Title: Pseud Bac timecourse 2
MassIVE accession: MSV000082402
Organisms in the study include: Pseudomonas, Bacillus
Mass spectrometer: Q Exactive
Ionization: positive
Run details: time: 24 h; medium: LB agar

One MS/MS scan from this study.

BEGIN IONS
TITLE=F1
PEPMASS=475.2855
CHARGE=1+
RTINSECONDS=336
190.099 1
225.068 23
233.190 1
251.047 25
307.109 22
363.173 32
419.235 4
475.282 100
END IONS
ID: Unassigned.
